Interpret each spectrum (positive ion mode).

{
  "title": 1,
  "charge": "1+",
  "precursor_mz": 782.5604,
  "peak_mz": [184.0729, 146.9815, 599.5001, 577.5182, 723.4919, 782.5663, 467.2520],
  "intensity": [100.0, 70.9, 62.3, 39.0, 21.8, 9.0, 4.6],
  "ion": ["", "C2H5NaO4P+", "", "C37H69O4+", "C39H73NaO8P+ loss of C3H9N", "C42H82NNaO8P+ precursor", "C23H41NaO6P+"]
}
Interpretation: Composition C42H82NNaO8P+; not identified further. Class: Glycerophospholipids. Confidence 0.97. Eluted at 20.3 min.

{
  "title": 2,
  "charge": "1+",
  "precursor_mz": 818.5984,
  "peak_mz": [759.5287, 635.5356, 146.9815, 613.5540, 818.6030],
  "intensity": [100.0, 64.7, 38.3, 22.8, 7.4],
  "ion": ["C43H77NaO7P+ loss of C3H9N", "", "C2H5NaO4P+", "C41H73O3+", "C46H86NNaO7P+ precursor"]
}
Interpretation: Ion C46H86NNaO7P+, likely [M+Na]+ of C46H86NO7P; structure open. Class: Glycerophospholipids. Confidence 0.99. Eluted at 21.5 min.

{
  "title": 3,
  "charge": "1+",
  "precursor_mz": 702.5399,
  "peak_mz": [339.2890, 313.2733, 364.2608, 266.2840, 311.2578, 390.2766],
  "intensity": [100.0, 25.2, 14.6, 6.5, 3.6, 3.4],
  "ion": ["C21H39O3+", "C19H37O3+", "C18H39NO4P+", "C18H36N+", "", ""]
}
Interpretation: Ion C39H77NO7P+, likely [M+H]+ of C39H76NO7P; structure open. Confidence 0.99. Eluted at 21.5 min.

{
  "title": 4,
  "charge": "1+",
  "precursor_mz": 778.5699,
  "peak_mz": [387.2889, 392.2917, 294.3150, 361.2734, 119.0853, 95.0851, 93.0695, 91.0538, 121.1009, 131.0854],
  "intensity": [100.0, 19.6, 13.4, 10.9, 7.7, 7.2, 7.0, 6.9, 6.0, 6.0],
  "ion": ["C25H39O3+", "C20H43NO4P+", "C20H40N+", "C23H37O3+", "C9H11+", "C7H11+", "C7H9+", "C7H7+", "C9H13+", "C10H11+"]
}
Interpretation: Composition C45H81NO7P+; not identified further. Class: Glycerophospholipids. Confidence 1.00. Eluted at 21.7 min.

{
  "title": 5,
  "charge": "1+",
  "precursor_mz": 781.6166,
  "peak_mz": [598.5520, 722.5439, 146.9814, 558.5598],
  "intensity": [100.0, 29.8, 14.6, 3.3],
  "ion": ["", "C40H78NNaO6P+ loss of C3H9N", "C2H5NaO4P+", ""]
}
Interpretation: Ion C43H87N2NaO6P+, likely [M+Na]+ of C43H87N2O6P; structure open. Class: Sphingolipids. Confidence 0.95. Eluted at 21.9 min.

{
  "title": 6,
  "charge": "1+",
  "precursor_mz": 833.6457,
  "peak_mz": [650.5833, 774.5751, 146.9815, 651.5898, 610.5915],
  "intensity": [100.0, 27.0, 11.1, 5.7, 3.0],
  "ion": ["", "C44H82NNaO6P+ loss of C3H9N", "C2H5NaO4P+", "", ""]
}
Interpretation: Ion C47H91N2NaO6P+, likely [M+Na]+ of C47H91N2O6P; structure open. Class: Sphingolipids. Confidence 1.00. Eluted at 21.9 min.

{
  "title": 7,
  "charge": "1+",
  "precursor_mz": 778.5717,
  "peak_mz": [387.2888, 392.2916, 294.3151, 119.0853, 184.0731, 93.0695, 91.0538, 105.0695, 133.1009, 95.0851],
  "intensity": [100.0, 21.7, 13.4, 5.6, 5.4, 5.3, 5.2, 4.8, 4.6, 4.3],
  "ion": ["C25H39O3+", "C20H43NO4P+", "C20H40N+", "C9H11+", "C5H15NO4P+", "C7H9+", "C7H7+", "C8H9+", "C10H13+", "C7H11+"]
}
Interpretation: Composition C45H81NO7P+; not identified further. Confidence 1.00. Eluted at 22.1 min.

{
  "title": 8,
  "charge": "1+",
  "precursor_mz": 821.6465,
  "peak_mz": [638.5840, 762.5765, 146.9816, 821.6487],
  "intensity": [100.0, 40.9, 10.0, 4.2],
  "ion": ["", "C43H82NNaO6P+ loss of C3H9N", "C2H5NaO4P+", "C46H91N2NaO6P+ precursor"]
}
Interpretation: Ion C46H91N2NaO6P+, likely [M+Na]+ of C46H91N2O6P; structure open. Confidence 0.99. Eluted at 22.7 min.

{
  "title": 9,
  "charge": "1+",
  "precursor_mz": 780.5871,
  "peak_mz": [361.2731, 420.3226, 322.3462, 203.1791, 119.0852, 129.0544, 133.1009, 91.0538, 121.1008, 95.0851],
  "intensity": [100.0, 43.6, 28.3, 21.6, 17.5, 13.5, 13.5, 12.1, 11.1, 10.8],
  "ion": ["C23H37O3+", "C22H47NO4P+", "C22H44N+", "C15H23+", "C9H11+", "C6H9O3+", "C10H13+", "C7H7+", "C9H13+", "C7H11+"]
}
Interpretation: Composition C45H83NO7P+; not identified further. Class: Glycerophospholipids. Confidence 1.00. Eluted at 22.9 min.

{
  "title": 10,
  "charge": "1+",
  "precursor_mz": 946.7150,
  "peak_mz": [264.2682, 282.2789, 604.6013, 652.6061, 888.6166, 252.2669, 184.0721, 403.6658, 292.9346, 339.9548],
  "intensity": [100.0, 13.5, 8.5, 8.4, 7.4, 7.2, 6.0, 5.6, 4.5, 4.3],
  "ion": ["C18H34N+", "C18H36NO+", "C40H78NO2+", "", "", "", "", "", "", ""]
}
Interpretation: Ion C52H100NO13+, likely [M+H]+ of C52H99NO13; structure open. Class: Sphingolipids. Confidence 0.97. Eluted at 22.9 min.

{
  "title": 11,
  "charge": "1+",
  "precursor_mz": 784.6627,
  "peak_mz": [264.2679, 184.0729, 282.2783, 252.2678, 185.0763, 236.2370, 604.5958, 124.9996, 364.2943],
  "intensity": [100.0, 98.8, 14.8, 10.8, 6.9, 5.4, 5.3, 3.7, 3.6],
  "ion": ["C18H34N+", "", "C18H36NO+", "C17H34N+", "", "C16H30N+", "", "", ""]
}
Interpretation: Fragments are those of a hexosylceramide. Mass fits HexCer 18:1;O2/22:0, C46H89NO8, as [M+H]+. Double-bond positions are not determined. Eluted at 23.3 min.

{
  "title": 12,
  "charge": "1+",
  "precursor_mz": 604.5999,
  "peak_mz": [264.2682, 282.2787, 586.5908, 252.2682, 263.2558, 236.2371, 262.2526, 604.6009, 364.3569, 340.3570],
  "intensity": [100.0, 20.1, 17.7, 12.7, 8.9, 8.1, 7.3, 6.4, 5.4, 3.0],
  "ion": ["C18H34N+", "C18H36NO+", "C40H76NO+ loss of H2O", "C17H34N+", "", "C16H30N+", "C18H32N+", "C40H78NO2+ precursor", "C24H46NO+", ""]
}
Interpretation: Fragments are those of a ceramide. Mass fits Cer 18:1;O2/22:0, C40H79NO3, as [M+H-H2O]+. Eluted at 23.4 min.

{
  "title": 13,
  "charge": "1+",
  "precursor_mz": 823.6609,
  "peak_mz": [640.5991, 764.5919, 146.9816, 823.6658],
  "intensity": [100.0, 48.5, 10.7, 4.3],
  "ion": ["", "C43H84NNaO6P+ loss of C3H9N", "C2H5NaO4P+", "C46H93N2NaO6P+ precursor"]
}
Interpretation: Ion C46H93N2NaO6P+, likely [M+Na]+ of C46H93N2O6P; structure open. Class: Sphingolipids. Confidence 0.92. Eluted at 23.6 min.

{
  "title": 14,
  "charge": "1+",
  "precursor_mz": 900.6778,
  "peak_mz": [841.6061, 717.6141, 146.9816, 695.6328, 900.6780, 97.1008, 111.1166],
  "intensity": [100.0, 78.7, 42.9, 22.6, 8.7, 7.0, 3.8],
  "ion": ["C49H87NaO7P+ loss of C3H9N", "", "C2H5NaO4P+", "C47H83O3+", "C52H96NNaO7P+ precursor", "C7H13+", ""]
}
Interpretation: Ion C52H96NNaO7P+, likely [M+Na]+ of C52H96NO7P; structure open. Class: Glycerophospholipids. Confidence 0.96. Eluted at 23.7 min.

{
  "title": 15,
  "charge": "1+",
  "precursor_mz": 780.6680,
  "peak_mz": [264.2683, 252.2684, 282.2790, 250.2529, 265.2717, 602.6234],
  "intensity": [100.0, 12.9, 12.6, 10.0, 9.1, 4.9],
  "ion": ["C18H34N+", "C17H34N+", "C18H36NO+", "C17H32N+", "", "C41H80NO+"]
}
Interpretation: Ion C47H90NO7+, likely [M+H-H2O]+ of C47H91NO8; structure open. Class: Sphingolipids. Confidence 0.99. Eluted at 23.8 min.

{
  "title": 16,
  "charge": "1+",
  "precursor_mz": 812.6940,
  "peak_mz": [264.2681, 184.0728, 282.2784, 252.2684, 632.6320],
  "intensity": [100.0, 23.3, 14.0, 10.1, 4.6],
  "ion": ["C18H34N+", "", "C18H36NO+", "C17H34N+", "C42H82NO2+"]
}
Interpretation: Fragments are those of a hexosylceramide. Mass fits HexCer 18:1;O2/24:0, C48H93NO8, as [M+H]+. Double-bond positions are not determined. Eluted at 24.2 min.

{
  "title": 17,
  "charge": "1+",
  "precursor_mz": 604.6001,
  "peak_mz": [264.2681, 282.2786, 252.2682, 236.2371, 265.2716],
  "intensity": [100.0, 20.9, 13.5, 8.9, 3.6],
  "ion": ["C18H34N+", "C18H36NO+", "C17H34N+", "C16H30N+", ""]
}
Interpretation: Head-group and chain ions give ceramide: Cer 18:1;O2/22:0, C40H79NO3, [M+H-H2O]+. Double-bond positions are not determined. Eluted at 24.3 min.

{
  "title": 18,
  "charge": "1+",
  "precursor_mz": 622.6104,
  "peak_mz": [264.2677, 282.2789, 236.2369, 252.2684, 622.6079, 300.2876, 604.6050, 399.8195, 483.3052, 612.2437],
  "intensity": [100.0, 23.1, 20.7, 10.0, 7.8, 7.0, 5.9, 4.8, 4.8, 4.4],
  "ion": ["C18H34N+", "C18H36NO+", "C16H30N+", "C17H34N+", "C40H80NO3+ precursor", "", "", "", "", ""]
}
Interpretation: ceramide; Cer 18:1;O2/22:0; C40H79NO3; [M+H]+. Eluted at 24.3 min.

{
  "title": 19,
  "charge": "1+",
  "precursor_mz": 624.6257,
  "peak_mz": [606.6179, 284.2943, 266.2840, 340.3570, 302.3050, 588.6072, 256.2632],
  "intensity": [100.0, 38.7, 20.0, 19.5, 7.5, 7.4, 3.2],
  "ion": ["C40H80NO2+ loss of H2O", "C18H38NO+", "C18H36N+", "C22H46NO+", "C18H40NO2+", "C40H78NO+ loss of 2 H2O", "C16H34NO+"]
}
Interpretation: C40H81NO3, seen as [M+H]+: Cer 40:0;O2. Sum composition; the individual chains are not resolved. Eluted at 24.6 min.

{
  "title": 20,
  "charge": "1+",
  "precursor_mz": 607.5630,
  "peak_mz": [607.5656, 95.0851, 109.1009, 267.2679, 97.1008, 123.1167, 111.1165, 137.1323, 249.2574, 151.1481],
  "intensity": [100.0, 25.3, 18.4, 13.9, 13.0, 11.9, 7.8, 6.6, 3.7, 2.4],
  "ion": ["C39H75O4+ precursor", "C7H11+", "C8H13+", "C18H35O+", "C7H13+", "C9H15+", "C8H15+", "C10H17+", "C18H33+", "C11H19+"]
}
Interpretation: Composition C39H75O4+; not identified further. Confidence 1.00. Eluted at 24.8 min.

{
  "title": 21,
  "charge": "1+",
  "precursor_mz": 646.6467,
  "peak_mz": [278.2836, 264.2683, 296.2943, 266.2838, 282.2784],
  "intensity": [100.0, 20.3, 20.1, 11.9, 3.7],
  "ion": ["C19H36N+", "C18H34N+", "C19H38NO+", "C18H36N+", ""]
}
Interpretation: Composition C43H84NO2+; not identified further. Class: Sphingolipids. Confidence 0.99. Eluted at 25.4 min.

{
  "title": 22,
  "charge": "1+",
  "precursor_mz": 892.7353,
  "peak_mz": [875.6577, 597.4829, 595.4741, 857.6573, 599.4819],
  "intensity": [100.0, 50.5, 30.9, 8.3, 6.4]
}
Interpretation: Lipid: TG 54:8 (C57H94O6, [M+NH4]+). Eluted at 25.8 min.

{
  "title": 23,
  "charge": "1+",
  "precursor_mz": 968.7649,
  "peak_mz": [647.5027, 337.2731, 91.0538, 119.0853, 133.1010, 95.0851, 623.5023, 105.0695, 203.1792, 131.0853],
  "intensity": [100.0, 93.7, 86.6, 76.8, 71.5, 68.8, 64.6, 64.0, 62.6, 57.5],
  "ion": ["C43H67O4+", "C21H37O3+", "C7H7+", "C9H11+", "C10H13+", "C7H11+", "C41H67O4+", "C8H9+", "C15H23+", "C10H11+"]
}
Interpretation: triacylglycerol; TG 60:12; C63H98O6; [M+NH4]+. Only the total of carbons and double bonds is known. Eluted at 26.1 min.

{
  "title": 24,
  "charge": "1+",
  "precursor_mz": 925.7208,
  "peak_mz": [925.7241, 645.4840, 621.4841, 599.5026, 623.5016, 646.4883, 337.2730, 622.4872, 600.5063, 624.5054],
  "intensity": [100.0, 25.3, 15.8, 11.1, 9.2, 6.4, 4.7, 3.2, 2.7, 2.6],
  "ion": ["C59H98NaO6+ precursor", "", "", "C39H67O4+", "", "", "C21H37O3+", "", "", ""]
}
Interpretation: Ion C59H98NaO6+, likely [M+Na]+ of C59H98O6; structure open. Class: Glycerolipids. Confidence 0.95. Eluted at 26.5 min.

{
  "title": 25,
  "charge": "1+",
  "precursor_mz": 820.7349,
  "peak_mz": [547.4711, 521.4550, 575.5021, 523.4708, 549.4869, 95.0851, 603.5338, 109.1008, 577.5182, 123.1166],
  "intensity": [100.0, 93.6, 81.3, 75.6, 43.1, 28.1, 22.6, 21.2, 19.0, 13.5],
  "ion": ["C35H63O4+", "C33H61O4+", "C37H67O4+", "C33H63O4+", "C35H65O4+", "C7H11+", "C39H71O4+", "C8H13+", "C37H69O4+", "C9H15+"]
}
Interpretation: Lipid: TG 48:2 (C51H94O6, [M+NH4]+). Sum composition; the individual chains are not resolved. Eluted at 26.9 min.

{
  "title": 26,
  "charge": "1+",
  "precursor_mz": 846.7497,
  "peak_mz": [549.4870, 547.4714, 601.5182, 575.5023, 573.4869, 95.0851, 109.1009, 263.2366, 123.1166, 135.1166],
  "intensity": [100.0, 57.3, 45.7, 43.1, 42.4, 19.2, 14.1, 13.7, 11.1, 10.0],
  "ion": ["C35H65O4+", "C35H63O4+", "C39H69O4+", "C37H67O4+", "C37H65O4+", "C7H11+", "C8H13+", "C18H31O+", "C9H15+", "C10H15+"]
}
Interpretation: triacylglycerol; TG 50:3; C53H96O6; [M+NH4]+. Eluted at 27.0 min.

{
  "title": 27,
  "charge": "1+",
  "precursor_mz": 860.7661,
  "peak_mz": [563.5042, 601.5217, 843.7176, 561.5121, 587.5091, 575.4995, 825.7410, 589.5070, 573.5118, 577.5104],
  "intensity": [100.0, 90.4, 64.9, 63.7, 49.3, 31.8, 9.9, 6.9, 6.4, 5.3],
  "ion": ["C36H67O4+", "", "", "C36H67NO3+•", "", "", "", "", "", ""]
}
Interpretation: Composition C54H102NO6+; not identified further. Class: Glycerolipids. Confidence 0.99. Eluted at 27.3 min.

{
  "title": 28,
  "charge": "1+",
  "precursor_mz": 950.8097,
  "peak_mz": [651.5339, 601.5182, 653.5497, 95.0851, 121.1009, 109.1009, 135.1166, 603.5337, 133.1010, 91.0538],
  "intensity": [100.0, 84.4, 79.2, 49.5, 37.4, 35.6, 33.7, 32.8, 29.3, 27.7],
  "ion": ["C43H71O4+", "C39H69O4+", "C43H73O4+", "C7H11+", "C9H13+", "C8H13+", "C10H15+", "C39H71O4+", "C10H13+", "C7H7+"]
}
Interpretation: Level 3: TG 58:7 | C61H104O6 | [M+NH4]+. Sum composition; the individual chains are not resolved. Eluted at 27.3 min.

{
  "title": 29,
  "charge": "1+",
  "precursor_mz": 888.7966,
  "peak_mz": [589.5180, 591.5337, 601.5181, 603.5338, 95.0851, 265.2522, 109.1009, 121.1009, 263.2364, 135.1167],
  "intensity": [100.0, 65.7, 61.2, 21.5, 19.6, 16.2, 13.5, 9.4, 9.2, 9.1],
  "ion": ["C38H69O4+", "C38H71O4+", "C39H69O4+", "C39H71O4+", "C7H11+", "C18H33O+", "C8H13+", "C9H13+", "C18H31O+", "C10H15+"]
}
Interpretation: Level 3: TG 53:3 | C56H102O6 | [M+NH4]+. Sum composition; the individual chains are not resolved. Eluted at 27.6 min.

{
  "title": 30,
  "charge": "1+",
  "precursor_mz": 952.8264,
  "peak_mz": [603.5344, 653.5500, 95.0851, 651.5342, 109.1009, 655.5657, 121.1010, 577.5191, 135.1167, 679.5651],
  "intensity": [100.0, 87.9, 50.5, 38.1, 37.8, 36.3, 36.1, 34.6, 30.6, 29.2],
  "ion": ["C39H71O4+", "C43H73O4+", "C7H11+", "C43H71O4+", "C8H13+", "C43H75O4+", "C9H13+", "C37H69O4+", "C10H15+", "C45H75O4+"]
}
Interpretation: Lipid: TG 58:6 (C61H106O6, [M+NH4]+). Sum composition; the individual chains are not resolved. Eluted at 27.7 min.

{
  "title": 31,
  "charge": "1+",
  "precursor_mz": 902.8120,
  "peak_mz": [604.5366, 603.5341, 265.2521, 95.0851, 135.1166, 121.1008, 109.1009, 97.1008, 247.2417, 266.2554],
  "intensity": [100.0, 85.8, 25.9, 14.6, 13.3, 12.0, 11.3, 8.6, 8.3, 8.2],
  "ion": ["", "C39H71O4+", "C18H33O+", "C7H11+", "C10H15+", "C9H13+", "C8H13+", "C7H13+", "C18H31+", ""]
}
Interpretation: [M+NH4]+ of TG 54:3, C57H104O6 (rule-based lipid annotation). Eluted at 27.8 min.

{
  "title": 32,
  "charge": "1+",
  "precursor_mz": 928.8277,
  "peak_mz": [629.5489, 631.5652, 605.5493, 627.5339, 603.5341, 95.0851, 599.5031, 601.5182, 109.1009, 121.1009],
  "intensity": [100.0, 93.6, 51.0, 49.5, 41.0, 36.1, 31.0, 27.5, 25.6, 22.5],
  "ion": ["C41H73O4+", "C41H75O4+", "C39H73O4+", "C41H71O4+", "C39H71O4+", "C7H11+", "C39H67O4+", "C39H69O4+", "C8H13+", "C9H13+"]
}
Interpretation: Lipid: TG 56:4 (C59H106O6, [M+NH4]+). Sum composition; the individual chains are not resolved. Eluted at 28.0 min.

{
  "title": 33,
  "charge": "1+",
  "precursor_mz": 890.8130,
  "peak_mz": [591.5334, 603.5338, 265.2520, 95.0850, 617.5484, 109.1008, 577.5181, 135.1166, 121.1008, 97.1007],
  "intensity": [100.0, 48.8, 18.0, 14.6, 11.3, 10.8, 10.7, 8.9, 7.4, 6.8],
  "ion": ["C38H71O4+", "C39H71O4+", "C18H33O+", "C7H11+", "C40H73O4+", "C8H13+", "C37H69O4+", "C10H15+", "C9H13+", "C7H13+"]
}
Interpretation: triacylglycerol; TG 53:2; C56H104O6; [M+NH4]+. Only the total of carbons and double bonds is known. Eluted at 28.1 min.

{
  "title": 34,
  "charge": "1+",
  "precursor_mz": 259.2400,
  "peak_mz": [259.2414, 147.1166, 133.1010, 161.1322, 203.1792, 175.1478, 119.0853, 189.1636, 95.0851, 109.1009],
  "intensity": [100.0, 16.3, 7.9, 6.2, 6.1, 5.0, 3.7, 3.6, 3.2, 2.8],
  "ion": ["C19H31+ precursor", "C11H15+", "C10H13+", "C12H17+ loss of C7H14", "C15H23+ loss of C4H8", "C13H19+ loss of C6H12", "C9H11+", "C14H21+ loss of C5H10", "C7H11+", "C8H13+"]
}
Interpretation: Composition C19H31+; not identified further. Confidence 0.95. Eluted at 28.2 min.

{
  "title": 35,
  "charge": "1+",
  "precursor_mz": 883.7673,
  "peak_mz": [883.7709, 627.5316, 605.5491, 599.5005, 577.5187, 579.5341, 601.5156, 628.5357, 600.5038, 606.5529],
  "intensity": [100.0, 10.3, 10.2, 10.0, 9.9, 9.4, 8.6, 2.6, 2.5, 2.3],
  "ion": ["C55H104NaO6+ precursor", "C39H72NaO4+", "C39H73O4+", "C37H68NaO4+", "C37H69O4+", "C37H71O4+", "", "", "", ""]
}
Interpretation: Ion C55H104NaO6+, likely [M+Na]+ of C55H104O6; structure open. Class: Glycerolipids. Confidence 0.99. Eluted at 28.3 min.

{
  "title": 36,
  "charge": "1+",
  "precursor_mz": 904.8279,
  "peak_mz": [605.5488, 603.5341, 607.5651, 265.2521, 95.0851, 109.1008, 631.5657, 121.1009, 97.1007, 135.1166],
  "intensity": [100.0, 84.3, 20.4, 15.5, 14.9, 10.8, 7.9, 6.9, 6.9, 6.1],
  "ion": ["C39H73O4+", "C39H71O4+", "C39H75O4+", "C18H33O+", "C7H11+", "C8H13+", "C41H75O4+", "C9H13+", "C7H13+", "C10H15+"]
}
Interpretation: triacylglycerol; TG 54:2; C57H106O6; [M+NH4]+. Eluted at 28.4 min.

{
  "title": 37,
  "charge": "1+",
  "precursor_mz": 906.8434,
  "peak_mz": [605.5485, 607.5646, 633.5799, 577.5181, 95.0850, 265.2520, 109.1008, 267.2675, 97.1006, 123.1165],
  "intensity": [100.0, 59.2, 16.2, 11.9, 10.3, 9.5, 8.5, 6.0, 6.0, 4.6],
  "ion": ["C39H73O4+", "C39H75O4+", "C41H77O4+", "C37H69O4+", "C7H11+", "C18H33O+", "C8H13+", "C18H35O+", "C7H13+", "C9H15+"]
}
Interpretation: Level 3: TG 54:1 | C57H108O6 | [M+NH4]+. Sum composition; the individual chains are not resolved. Eluted at 28.8 min.

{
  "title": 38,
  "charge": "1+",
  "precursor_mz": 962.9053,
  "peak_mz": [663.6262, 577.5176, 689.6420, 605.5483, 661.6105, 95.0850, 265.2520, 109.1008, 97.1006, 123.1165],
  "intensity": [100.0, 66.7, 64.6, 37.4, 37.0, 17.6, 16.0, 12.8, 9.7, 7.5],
  "ion": ["C43H83O4+", "C37H69O4+", "C45H85O4+", "C39H73O4+", "C43H81O4+", "C7H11+", "C18H33O+", "C8H13+", "C7H13+", "C9H15+"]
}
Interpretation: Level 3: TG 58:1 | C61H116O6 | [M+NH4]+. Sum composition; the individual chains are not resolved. Eluted at 29.7 min.

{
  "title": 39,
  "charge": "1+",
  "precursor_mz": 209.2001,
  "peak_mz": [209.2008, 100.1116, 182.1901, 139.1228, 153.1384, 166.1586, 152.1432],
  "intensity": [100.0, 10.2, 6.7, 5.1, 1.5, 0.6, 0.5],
  "ion": ["C13H25N2+ precursor", "C6H14N+", "C12H24N+ loss of HCN", "C8H15N2+ loss of C5H10", "C9H17N2+ loss of C4H8", "C11H20N+ loss of C2H5N", "C10H18N+ loss of C3H7N"]
}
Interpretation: Ion C13H25N2+, likely [M+H]+ of C13H24N2; structure open. Confidence 0.82. Eluted at 29.8 min.

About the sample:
Sample origin: Homo sapiens
Instrument: LTQ Velos ETD
Clinical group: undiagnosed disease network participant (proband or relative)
Method: LC-MS/MS lipidomics, positive mode
Material: blood plasma
Title: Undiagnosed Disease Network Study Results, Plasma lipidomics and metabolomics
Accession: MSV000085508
